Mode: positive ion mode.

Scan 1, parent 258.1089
{"peakList": {"62.9822": 13,"70.0655": 3,"84.0446": 3,"84.0809": 3,"84.9599": 9,"85.0283": 2,"86.0966": [5, "C5H12N+"],"104.1071": 16,"112.0507": [36, "C4H6N3O+"],"124.0586": 2,"126.0665": [100, "C5H8N3O+"],"127.0506": [6, "C5H7N2O2+"],"127.0699": 6,"128.0282": 9,"130.0502": 4,"139.0506": [6, "C6H7N2O2+"],"154.1229": 3,"154.9694": 97,"155.9727": 3,"216.0548": 6,"223.0709": 3,"234.0648": 4}}
Result: Likely formula C10H15N3O5 ([M+H]+, ion C10H16N3O5+). Elutes at 0.9 min.
Possible structures for C10H15N3O5 [M+H]+ (probability): 5-Methylcytidine, Cc1cn(C2OC(CO)C(O)C2O)c(=O)nc1N: 10% | COc1nc(=N)ccn1C1OC(CO)C(O)C1O: 5% | something else: 85%

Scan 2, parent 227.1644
{"peakList": {"71.0495": [14, "C4H7O+"],"81.0701": [9, "C6H9+"],"90.9767": 39,"95.0856": [11, "C7H11+"],"99.0441": [12, "C5H7O2+"],"99.0804": [14, "C6H11O+"],"107.0857": [12, "C8H11+"],"109.1014": [100, "C8H13+"],"110.1048": 14,"113.0598": [10, "C6H9O2+"],"121.1014": [19, "C9H13+"],"123.0807": [45, "C8H11O+"],"125.0964": [25, "C8H13O+"],"127.1121": [43, "C8H15O+"],"133.1015": [14, "C10H13+"],"147.1171": [14, "C11H15+"],"149.1326": [11, "C11H17+"],"151.1120": [46, "C10H15O+"],"167.1433": [11, "C11H19O+"],"173.1330": [10, "C13H17+"],"191.1435": [11, "C13H19O+"],"209.1543": [22, "C13H21O2+"]}}
Result: Likely formula C13H22O3 ([M+H]+, ion C13H23O3+). Elutes at 3.8 min.
Possible structures for C13H22O3 [M+H]+ (probability): 6,6-dimethyl-2,5,10-undecanetrione, CC(=O)CCCC(C)(C)C(=O)CCC(C)=O: 19% | something else: 81%

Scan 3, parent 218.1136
{"peakList": {"56.0501": [21, "C3H6N+"],"60.0449": [8, "C2H6NO+"],"70.0655": [62, "C4H8N+"],"86.0967": [14, "C5H12N+"],"91.8911": 9,"102.0205": 13,"102.0551": [51, "C4H8NO2+"],"113.0711": [41, "C5H9N2O+"],"114.0552": [73, "C5H8NO2+"],"115.0869": [48, "C5H11N2O+"],"116.0710": [13, "C5H10NO2+"],"126.0918": [15, "C7H12NO+"],"128.0713": [15, "C6H10NO2+"],"154.9423": 16,"155.1071": 10,"157.0975": [12, "C7H13N2O2+"],"159.0765": [100, "C6H11N2O3+"],"172.0971": 49,"172.9524": 38,"183.0768": [12, "C8H11N2O3+"],"189.0878": [15, "C7H13N2O4+"],"201.0879": [21, "C8H13N2O4+"]}}
Result: The ion is C8H16N3O4+. Likely class: Carboxylic acids and derivatives. Elutes at 0.9 min.

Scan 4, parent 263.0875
{"peakList": {"56.0500": 4,"70.0654": [6, "C4H8N+"],"85.0285": [10, "C4H5O2+"],"102.0551": [6, "C4H8NO2+"],"112.0759": [13, "C6H10NO+"],"130.0503": [100, "C5H8NO3+"],"131.0535": 6,"145.0499": 2,"157.0973": 3,"160.0604": 3,"175.1080": 2,"199.1080": 3,"217.0819": 3,"217.1185": 5,"235.0924": 2,"263.0877": [4, "C9H15N2O7+ (precursor)"]}}
Result: Likely formula C9H14N2O7 ([M+H]+, ion C9H15N2O7+). Likely class: Carboxylic acids and derivatives. Elutes at 1.1 min.

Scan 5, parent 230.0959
{"peakList": {"60.0813": [38, "C3H10N+ protonated trimethylamine"],"69.0576": 3,"70.0655": 5,"100.0216": 3,"112.0508": 12,"112.8958": 2,"113.0478": 2,"113.0540": 7,"116.0708": 2,"127.0328": [100, "C5H7N2S+"],"128.0362": 5,"186.1064": [53, "C8H16N3S+"],"187.1099": 6,"230.0959": [21, "C9H16N3O2S+ (precursor)"]}}
Result: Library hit: Ergothioneine; C9H16N3O2S; [M]+; C[N+](C)(C)C(Cc1c[nH]c(=S)[nH]1)C(=O)O. (Organic acids and derivatives > Carboxylic acids and derivatives). Elutes at 0.7 min.

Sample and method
Organism or sample type: Rattus norvegicus
Mass spectrometer: Q Exactive
Sex: female
Project: Nicotine Feeding Response Metabolomics
Accession: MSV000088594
